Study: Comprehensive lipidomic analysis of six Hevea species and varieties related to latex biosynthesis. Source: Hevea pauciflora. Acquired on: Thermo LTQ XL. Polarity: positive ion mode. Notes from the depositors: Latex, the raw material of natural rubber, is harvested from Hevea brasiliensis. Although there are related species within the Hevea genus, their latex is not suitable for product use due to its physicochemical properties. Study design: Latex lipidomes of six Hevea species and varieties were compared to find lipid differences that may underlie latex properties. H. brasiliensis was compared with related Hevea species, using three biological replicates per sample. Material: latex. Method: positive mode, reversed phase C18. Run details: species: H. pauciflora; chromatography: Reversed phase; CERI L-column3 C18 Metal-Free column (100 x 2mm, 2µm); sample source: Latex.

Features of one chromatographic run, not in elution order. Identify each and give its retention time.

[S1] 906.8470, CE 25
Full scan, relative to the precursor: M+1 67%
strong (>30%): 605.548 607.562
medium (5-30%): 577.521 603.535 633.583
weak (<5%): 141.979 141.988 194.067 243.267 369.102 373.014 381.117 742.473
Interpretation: Level 3: TG 54:1 | C57H108O6 | [M+NH4]+. Retention 28.6 min.
Assigned peaks: 607.562 C39H75O4+; 605.548 C39H73O4+

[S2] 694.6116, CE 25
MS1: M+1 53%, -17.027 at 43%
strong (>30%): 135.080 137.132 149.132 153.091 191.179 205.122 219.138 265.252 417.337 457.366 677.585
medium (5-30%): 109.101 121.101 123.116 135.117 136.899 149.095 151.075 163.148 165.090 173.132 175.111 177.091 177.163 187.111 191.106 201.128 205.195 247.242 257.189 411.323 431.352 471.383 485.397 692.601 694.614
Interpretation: Likely formula C46H76O3 ([M+NH4]+, ion C46H80NO3+). Likely class: Prenol lipids. Retention 26.5 min.
Candidates for C46H76O3 [M+NH4]+, with the chance of each: CCCCCCCCCCCCCCCCCC(=O)Oc1cc2c(c(C)c1C)OC(C)(CCC=C(C)CCC=C(C)CCC=C(C)C)CC2 (in silico) (0.11); none of these (0.89)
Assigned peaks: 694.614 C46H80NO3+ (precursor); 677.585 C46H77O3+ loss of NH3; 485.397 C32H53O3+; 457.366 C30H49O3+; 411.323 C28H43O2+; 265.252 C18H33O+; 257.189 C18H25O+; 247.242 C18H31+; 205.122 C13H17O2+; 191.179 C14H23+; 191.106 C12H15O2+; 187.111 C13H15O+; 177.163 C13H21+; 177.091 C11H13O2+; 175.111 C12H15O+; 173.132 C13H17+; 165.090 C10H13O2+; 163.148 C12H19+; 153.091 C9H13O2+; 151.075 C9H11O2+; 149.132 C11H17+; 149.095 C10H13O+; 137.132 C10H17+; 135.117 C10H15+; 135.080 C9H11O+; 123.116 C9H15+; 121.101 C9H13+; 109.101 C8H13+

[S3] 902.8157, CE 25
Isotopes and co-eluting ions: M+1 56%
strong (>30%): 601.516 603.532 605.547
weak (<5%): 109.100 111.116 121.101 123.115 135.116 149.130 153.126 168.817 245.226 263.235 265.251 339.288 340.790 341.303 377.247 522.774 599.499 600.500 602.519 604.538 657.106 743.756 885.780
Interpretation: Level 3: TG 54:3 | C57H104O6 | [M+NH4]+. Retention 27.9 min.
Assigned peaks: 605.547 C39H73O4+; 603.532 C39H71O4+; 601.516 C39H69O4+; 265.251 C18H33O+

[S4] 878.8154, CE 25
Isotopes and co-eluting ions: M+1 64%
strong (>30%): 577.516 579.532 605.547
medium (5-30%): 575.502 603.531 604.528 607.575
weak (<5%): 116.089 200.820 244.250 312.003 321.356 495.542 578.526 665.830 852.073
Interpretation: Lipid: TG 52:1 (C55H104O6, [M+NH4]+). Sum composition; the individual chains are not resolved. Retention 28.2 min.
Assigned peaks: 605.547 C39H73O4+; 579.532 C37H71O4+; 577.516 C37H69O4+

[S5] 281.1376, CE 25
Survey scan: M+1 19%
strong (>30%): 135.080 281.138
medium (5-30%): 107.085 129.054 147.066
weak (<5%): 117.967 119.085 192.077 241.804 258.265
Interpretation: Ion formula C15H21O5+; adduct and structure open. Retention 2.9 min.
Candidates for C15H22O6 [M+H-H2O]+, with the chance of each: Cc1ccc(C2OC(CO)C(O)C(C(O)CO)O2)cc1C (0.10); Cc1ccc(C2OCC(O)C(C(O)C(O)CO)O2)cc1C (0.05); none of these (0.85)
Assigned peaks: 281.138 C15H21O5+ (precursor); 135.080 C9H11O+; 129.054 C6H9O3+; 119.085 C9H11+; 107.085 C8H11+

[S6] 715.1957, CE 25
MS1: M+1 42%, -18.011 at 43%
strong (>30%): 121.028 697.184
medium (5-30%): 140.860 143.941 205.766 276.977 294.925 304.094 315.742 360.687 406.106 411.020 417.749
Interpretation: Ion C31H37F2N2O13S+; neutral C31H36F2N2O13S, RDBE 14; structure open. Retention 13.4 min.
Assigned peaks: 697.184 C31H35F2N2O12S+ loss of H2O; 411.020 C13H15O13S+; 406.106 C23H17FNO5+

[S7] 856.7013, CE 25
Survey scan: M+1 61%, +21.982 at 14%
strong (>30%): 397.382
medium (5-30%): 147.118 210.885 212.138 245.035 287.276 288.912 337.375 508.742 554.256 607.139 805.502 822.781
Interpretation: CCCCCC=CCC=CCCCCCCCC(=O)OCC1OC(OC2CCC3(C)C(=CCC4C3CCC3(C)C(C(C)CCC(CC)C(C)C)CCC43)C2)C(O)C(O)C1O or a close isomer (C53H90O7, [M+NH4]+). Likely class: Steroids and steroid derivatives. Retention 22.9 min.
Candidates for C53H90O7 [M+NH4]+, with the chance of each: CCCCCC=CCC=CCCCCCCCC(=O)OCC1OC(OC2CCC3(C)C(=CCC4C3CCC3(C)C(C(C)CCC(CC)C(C)C)CCC43)C2)C(O)C(O)C1O (0.36); CCCCCCC=CCC=CCCCCCCC(=O)OCC1OC(OC2CCC3(C)C(=CCC4C3CCC3(C)C(C(C)CCC(CC)C(C)C)CCC43)C2)C(O)C(O)C1O (0.12); CCCCCCC=CCC=CCCCCCCCC(=O)OCC1OC(OC2CCC3(C)C(=CCC4C3CCC3(C)C(C(C)CCC(C)C(C)C)CCC43)C2)C(O)C(O)C1O (0.11); CCCCCCCCCC=CCCCCCCCC(=O)OCC1OC(OC2CCC3(C)C(=CCC4C3CCC3(C)C(C(C)C=CC(C)C(C)C)CCC43)C2)C(O)C(O)C1O (0.08); CCCCCC=CCC=CCCCCCCCC(=O)OC1C(O)C(CO)OC(OC2CCC3(C)C(=CCC4C3CCC3(C)C(C(C)CCC(CC)C(C)C)CCC43)C2)C1O (0.04); none of these (0.29)
Assigned peaks: 397.382 C29H49+

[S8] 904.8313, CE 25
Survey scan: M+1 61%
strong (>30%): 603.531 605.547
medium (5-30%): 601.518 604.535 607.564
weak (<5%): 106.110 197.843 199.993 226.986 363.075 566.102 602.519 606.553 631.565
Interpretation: Lipid: TG 54:2 (C57H106O6, [M+NH4]+). Retention 28.2 min.
Assigned peaks: 607.564 C39H75O4+; 605.547 C39H73O4+; 603.531 C39H71O4+

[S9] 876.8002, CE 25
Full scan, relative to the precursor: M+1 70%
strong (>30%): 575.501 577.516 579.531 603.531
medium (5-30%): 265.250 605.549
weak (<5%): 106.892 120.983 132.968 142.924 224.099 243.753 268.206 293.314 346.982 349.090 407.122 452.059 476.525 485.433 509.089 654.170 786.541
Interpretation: Level 3: TG 52:2 | C55H102O6 | [M+NH4]+. Retention 27.9 min.
Assigned peaks: 605.549 C39H73O4+; 603.531 C39H71O4+; 579.531 C37H71O4+; 577.516 C37H69O4+; 575.501 C37H67O4+

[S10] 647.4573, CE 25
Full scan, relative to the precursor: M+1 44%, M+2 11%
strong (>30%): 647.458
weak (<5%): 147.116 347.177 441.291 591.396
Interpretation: Likely formula C42H63O3P ([M+H]+, ion C42H64O3P+). Likely class: Benzene and substituted derivatives. Retention 23.4 min.
Candidates for C42H63O3P [M+H]+, with the chance of each: Irgafos 168, CC(C)(C)c1ccc(OP(Oc2ccc(C(C)(C)C)cc2C(C)(C)C)Oc2ccc(C(C)(C)C)cc2C(C)(C)C)c(C(C)(C)C)c1 (0.26); tris(3,5-ditert-butylphenyl) phosphite, CC(C)(C)c1cc(OP(Oc2cc(C(C)(C)C)cc(C(C)(C)C)c2)Oc2cc(C(C)(C)C)cc(C(C)(C)C)c2)cc(C(C)(C)C)c1 (0.03); none of these (0.71)
Assigned peaks: 647.458 C42H64O3P+ (precursor); 347.177 C27H23+; 147.116 C11H15+

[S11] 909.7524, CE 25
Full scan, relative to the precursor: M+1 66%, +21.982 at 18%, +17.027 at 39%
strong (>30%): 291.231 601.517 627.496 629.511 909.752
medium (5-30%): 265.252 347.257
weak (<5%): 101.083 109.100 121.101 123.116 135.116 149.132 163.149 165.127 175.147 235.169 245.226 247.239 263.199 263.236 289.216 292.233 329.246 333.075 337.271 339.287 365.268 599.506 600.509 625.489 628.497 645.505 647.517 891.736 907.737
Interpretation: Likely formula C58H100O7 ([M+H]+, ion C58H101O7+). Likely class: Glycerolipids. Retention 26.7 min.
Candidates for C58H100O7 [M+H]+, with the chance of each: CCCCCC=CCC=CCCCCCCCC(=O)OC(COC(=O)CCCCCCCC=CCCCCCCCC)COC(=O)CCCCCCCCc1oc(CCCCC)cc1C (in silico) (0.17); none of these (0.83)
Assigned peaks: 909.752 C58H101O7+ (precursor); 629.511 C40H69O5+; 627.496 C40H67O5+; 601.517 C39H69O4+; 347.257 C22H35O3+; 291.231 C19H31O2+; 265.252 C18H33O+; 263.236 C18H31O+

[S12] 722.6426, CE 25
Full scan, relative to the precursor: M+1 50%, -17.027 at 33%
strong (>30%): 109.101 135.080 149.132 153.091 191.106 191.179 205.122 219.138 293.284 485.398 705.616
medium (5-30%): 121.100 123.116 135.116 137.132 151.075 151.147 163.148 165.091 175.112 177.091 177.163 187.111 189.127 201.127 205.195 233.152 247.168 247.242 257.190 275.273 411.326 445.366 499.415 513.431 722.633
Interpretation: Likely formula C48H80O3 ([M+NH4]+, ion C48H84NO3+). Retention 27.1 min.
Assigned peaks: 722.633 C48H84NO3+ (precursor); 705.616 C48H81O3+ loss of NH3; 445.366 C29H49O3+; 247.242 C18H31+; 247.168 C16H23O2+; 233.152 C15H21O2+; 205.195 C15H25+; 205.122 C13H17O2+; 201.127 C14H17O+; 191.179 C14H23+; 191.106 C12H15O2+; 189.127 C13H17O+; 187.111 C13H15O+; 177.163 C13H21+; 175.112 C12H15O+; 165.091 C10H13O2+; 163.148 C12H19+; 153.091 C9H13O2+; 151.147 C11H19+; 151.075 C9H11O2+; 149.132 C11H17+; 137.132 C10H17+; 135.116 C10H15+; 135.080 C9H11O+; 123.116 C9H15+; 121.100 C9H13+; 109.101 C8H13+
